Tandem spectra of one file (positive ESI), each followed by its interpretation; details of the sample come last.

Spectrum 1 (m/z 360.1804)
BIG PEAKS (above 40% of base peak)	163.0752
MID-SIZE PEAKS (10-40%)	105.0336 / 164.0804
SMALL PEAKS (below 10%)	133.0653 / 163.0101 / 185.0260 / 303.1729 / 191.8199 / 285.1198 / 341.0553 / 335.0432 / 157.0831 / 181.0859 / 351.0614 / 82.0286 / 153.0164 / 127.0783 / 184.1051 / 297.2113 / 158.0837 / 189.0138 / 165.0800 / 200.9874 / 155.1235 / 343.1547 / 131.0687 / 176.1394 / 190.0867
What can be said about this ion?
Ion formula C20H26NO5+; adduct and structure open. (p = 0.95). RT 0.8 min.
Peak assignments: 82.0286 C4H4NO+ | 105.0336 C7H5O+ | 133.0653 C9H9O+ | 163.0752 C10H11O2+ | 181.0859 C10H13O3+ | 190.0867 C11H12NO2+ | 343.1547 C20H23O5+

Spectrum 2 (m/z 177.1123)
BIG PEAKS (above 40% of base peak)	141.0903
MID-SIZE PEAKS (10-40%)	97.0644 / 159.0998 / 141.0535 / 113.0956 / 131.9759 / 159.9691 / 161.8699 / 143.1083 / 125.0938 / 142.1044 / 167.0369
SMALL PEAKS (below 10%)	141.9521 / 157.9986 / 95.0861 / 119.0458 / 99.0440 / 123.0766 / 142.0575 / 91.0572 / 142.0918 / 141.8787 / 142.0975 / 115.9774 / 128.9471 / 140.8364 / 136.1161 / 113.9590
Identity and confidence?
Likely formula C8H16O4 ([M+H]+, ion C8H17O4+). (p = 0.90). RT 1.1 min.
Peak assignments: 95.0861 C7H11+ | 97.0644 C6H9O+ | 99.0440 C5H7O2+ | 113.0956 C7H13O+ | 141.0903 C8H13O2+

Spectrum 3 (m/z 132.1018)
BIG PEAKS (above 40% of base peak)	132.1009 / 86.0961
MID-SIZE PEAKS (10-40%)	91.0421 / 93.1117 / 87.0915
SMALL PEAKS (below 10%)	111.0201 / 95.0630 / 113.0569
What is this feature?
Likely formula C6H13NO2 ([M+H]+, ion C6H14NO2+). Class: Carboxylic acids and derivatives. (p = 0.97). RT 1.4 min.
Peak assignments: 86.0961 C5H12N+ | 132.1009 precursor
Candidates for C6H13NO2 [M+H]+, with the chance of each: Isoleucine, CCC(C)C(N)C(=O)O: 0.13 | Leucine, CC(C)CC(N)C(=O)O: 0.05 | something else: 0.82

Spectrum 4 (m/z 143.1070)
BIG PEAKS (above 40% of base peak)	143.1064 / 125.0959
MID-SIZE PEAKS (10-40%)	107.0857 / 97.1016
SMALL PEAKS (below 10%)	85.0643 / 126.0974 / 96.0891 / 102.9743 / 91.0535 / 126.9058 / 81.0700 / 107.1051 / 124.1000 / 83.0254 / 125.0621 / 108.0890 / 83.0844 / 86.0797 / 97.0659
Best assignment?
Likely formula C8H14O2 ([M+H]+, ion C8H15O2+). (p = 0.97). RT 1.4 min.
Peak assignments: 85.0643 C5H9O+ | 97.1016 C7H13+ | 107.0857 C8H11+ | 125.0959 C8H13O+ | 143.1064 precursor
Candidates for C8H14O2 [M+H]+, with the chance of each: gamma-Octanolactone, CCCCC1CCC(=O)O1: 0.10 | 3,6-Octanedione, CCC(=O)CCC(=O)CC: 0.04 | 6-methylheptane-2,5-dione, CC(=O)CCC(=O)C(C)C: 0.04 | 3-methylheptane-2,6-dione, CC(=O)CCC(C)C(C)=O: 0.03 | 2,5-Octanedione, CCCC(=O)CCC(C)=O: 0.03 | something else: 0.76

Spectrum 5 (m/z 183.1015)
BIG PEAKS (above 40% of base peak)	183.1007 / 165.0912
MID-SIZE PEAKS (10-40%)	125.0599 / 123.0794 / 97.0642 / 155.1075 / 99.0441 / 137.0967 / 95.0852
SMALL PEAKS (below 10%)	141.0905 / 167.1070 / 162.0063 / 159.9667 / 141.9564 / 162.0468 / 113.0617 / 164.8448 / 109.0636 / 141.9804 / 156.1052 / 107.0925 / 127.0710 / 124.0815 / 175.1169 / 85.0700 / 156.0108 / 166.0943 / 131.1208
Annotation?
Ion formula C10H15O3+; adduct and structure open. (p = 1.00). RT 2.0 min.
Peak assignments: 95.0852 C7H11+ | 97.0642 C6H9O+ | 99.0441 C5H7O2+ | 123.0794 C8H11O+ | 125.0599 C7H9O2+ | 137.0967 C9H13O+ | 141.0905 C8H13O2+ | 155.1075 C9H15O2+ | 165.0912 C10H13O2+ | 183.1007 precursor

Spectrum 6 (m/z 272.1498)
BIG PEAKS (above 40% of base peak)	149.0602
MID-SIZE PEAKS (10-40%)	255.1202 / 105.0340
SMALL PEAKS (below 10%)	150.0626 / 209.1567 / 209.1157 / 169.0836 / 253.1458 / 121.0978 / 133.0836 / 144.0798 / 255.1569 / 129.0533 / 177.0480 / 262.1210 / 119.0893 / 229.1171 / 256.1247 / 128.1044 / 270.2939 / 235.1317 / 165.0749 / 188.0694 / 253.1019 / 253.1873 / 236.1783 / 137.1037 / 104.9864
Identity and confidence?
Ion formula C13H22NO5+; adduct and structure open. (p = 0.92). RT 3.5 min.
Peak assignments: 105.0340 C7H5O+ | 149.0602 C9H9O2+
Candidates for C13H18O5 [M+NH4]+, with the chance of each: 2-[2-(2-hydroxyethoxy)ethoxy]ethyl benzoate, O=C(OCCOCCOCCO)c1ccccc1: 0.18 | something else: 0.82

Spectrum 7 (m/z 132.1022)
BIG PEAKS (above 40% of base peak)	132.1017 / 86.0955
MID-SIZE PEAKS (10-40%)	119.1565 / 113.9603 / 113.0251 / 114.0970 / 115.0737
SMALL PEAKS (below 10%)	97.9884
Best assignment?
Likely formula C6H13NO2 ([M+H]+, ion C6H14NO2+). Class: Carboxylic acids and derivatives. (p = 0.98). RT 4.0 min.
Peak assignments: 86.0955 C5H12N+ | 132.1017 precursor
Candidates for C6H13NO2 [M+H]+, with the chance of each: Leucine, CC(C)CC(N)C(=O)O: 0.13 | Isoleucine, CCC(C)C(N)C(=O)O: 0.05 | (2-amino-3-methylbutan-2-yl) formate, CC(C)C(C)(N)OC=O: 0.04 | something else: 0.78

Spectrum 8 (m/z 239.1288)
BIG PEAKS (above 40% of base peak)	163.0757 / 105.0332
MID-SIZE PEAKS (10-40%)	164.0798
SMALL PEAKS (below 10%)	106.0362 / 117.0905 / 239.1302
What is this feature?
Likely formula C13H18O4 ([M+H]+, ion C13H19O4+). Class: Benzene and substituted derivatives. (p = 1.00). RT 4.1 min.
Peak assignments: 105.0332 C7H5O+ | 163.0757 C10H11O2+ | 239.1302 precursor
Candidates for C13H18O4 [M+H]+, with the chance of each: 1-(2-hydroxypropoxy)propan-2-yl benzoate, CC(O)COCC(C)OC(=O)c1ccccc1: 0.30 | 3-(3-hydroxypropoxy)propyl benzoate, O=C(OCCCOCCCO)c1ccccc1: 0.12 | 2-(2-hydroxypropoxy)propyl benzoate, CC(O)COC(C)COC(=O)c1ccccc1: 0.06 | 1-(1-hydroxypropan-2-yloxy)propan-2-yl benzoate, CC(CO)OCC(C)OC(=O)c1ccccc1: 0.06 | 2-(1-hydroxypropan-2-yloxy)propyl benzoate, CC(CO)OC(C)COC(=O)c1ccccc1: 0.03 | something else: 0.43

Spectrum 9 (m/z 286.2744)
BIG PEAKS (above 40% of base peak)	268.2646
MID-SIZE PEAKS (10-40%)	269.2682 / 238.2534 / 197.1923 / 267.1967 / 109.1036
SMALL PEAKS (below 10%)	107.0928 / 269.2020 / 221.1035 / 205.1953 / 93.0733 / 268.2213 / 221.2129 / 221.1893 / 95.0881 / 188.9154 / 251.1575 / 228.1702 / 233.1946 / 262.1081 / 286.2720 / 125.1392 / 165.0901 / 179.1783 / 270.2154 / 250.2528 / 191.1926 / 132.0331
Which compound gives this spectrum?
Ion formula C17H36NO2+; adduct and structure open. (p = 1.00). RT 5.3 min.
Peak assignments: 205.1953 C15H25+ | 238.2534 C16H32N+ | 250.2528 C17H32N+ | 268.2646 C17H34NO+ | 286.2720 precursor

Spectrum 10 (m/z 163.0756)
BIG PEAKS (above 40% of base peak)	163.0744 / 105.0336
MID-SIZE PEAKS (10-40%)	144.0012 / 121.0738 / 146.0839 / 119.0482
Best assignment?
Ion formula C10H11O2+; adduct and structure open. May be an in-source fragment. (p = 0.95). RT 5.8 min.
Peak assignments: 105.0336 C7H5O+ | 119.0482 C8H7O+ | 163.0744 precursor

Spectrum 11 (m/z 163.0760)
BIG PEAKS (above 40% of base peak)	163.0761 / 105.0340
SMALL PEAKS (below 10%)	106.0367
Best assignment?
Ion formula C10H11O2+; adduct and structure open. (p = 1.00). RT 6.1 min.
Peak assignments: 105.0340 C7H5O+ | 163.0761 precursor
Candidates, with the chance of each: Allyl benzoate, C=CCOC(=O)c1ccccc1 as [M+H]+: 0.21 | Benzoylacetone, CC(=O)CC(=O)c1ccccc1 as [M+H]+: 0.11 | 3-hydroxypropyl benzoate, O=C(OCCCO)c1ccccc1 as [M+H-H2O]+: 0.06 | something else: 0.62

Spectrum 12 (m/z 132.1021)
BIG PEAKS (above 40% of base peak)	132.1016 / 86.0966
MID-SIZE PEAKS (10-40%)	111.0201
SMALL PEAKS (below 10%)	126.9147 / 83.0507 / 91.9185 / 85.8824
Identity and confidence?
Likely formula C6H13NO2 ([M+H]+, ion C6H14NO2+). Class: Carboxylic acids and derivatives. (p = 0.99). RT 6.3 min.
Peak assignments: 86.0966 C5H12N+ | 132.1016 precursor
Candidates for C6H13NO2 [M+H]+, with the chance of each: Isoleucine, CCC(C)C(N)C(=O)O: 0.15 | Leucine, CC(C)CC(N)C(=O)O: 0.06 | something else: 0.79

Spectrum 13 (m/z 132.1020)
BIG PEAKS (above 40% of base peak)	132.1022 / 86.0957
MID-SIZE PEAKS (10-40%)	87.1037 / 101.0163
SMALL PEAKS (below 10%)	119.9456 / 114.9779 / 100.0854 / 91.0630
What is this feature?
Likely formula C6H13NO2 ([M+H]+, ion C6H14NO2+). Class: Carboxylic acids and derivatives. (p = 0.98). RT 7.8 min.
Peak assignments: 86.0957 C5H12N+ | 132.1022 precursor
Candidates for C6H13NO2 [M+H]+, with the chance of each: Leucine, CC(C)CC(N)C(=O)O: 0.26 | Isoleucine, CCC(C)C(N)C(=O)O: 0.04 | something else: 0.70

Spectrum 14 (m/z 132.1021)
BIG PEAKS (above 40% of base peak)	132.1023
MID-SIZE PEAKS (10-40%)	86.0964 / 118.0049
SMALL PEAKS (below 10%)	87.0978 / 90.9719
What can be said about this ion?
Likely formula C6H13NO2 ([M+H]+, ion C6H14NO2+). Class: Carboxylic acids and derivatives. (p = 0.95). RT 9.6 min.
Peak assignments: 86.0964 C5H12N+ | 132.1023 precursor
Candidates for C6H13NO2 [M+H]+, with the chance of each: Leucine, CC(C)CC(N)C(=O)O: 0.26 | Isoleucine, CCC(C)C(N)C(=O)O: 0.04 | something else: 0.70

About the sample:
Sample origin: Homo sapiens
Mass spectrometer: maXis
Preparation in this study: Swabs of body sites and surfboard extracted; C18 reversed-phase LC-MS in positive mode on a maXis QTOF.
Material: skin swab: Foot
Method: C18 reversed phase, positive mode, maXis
Project: Surferbiome Ireland
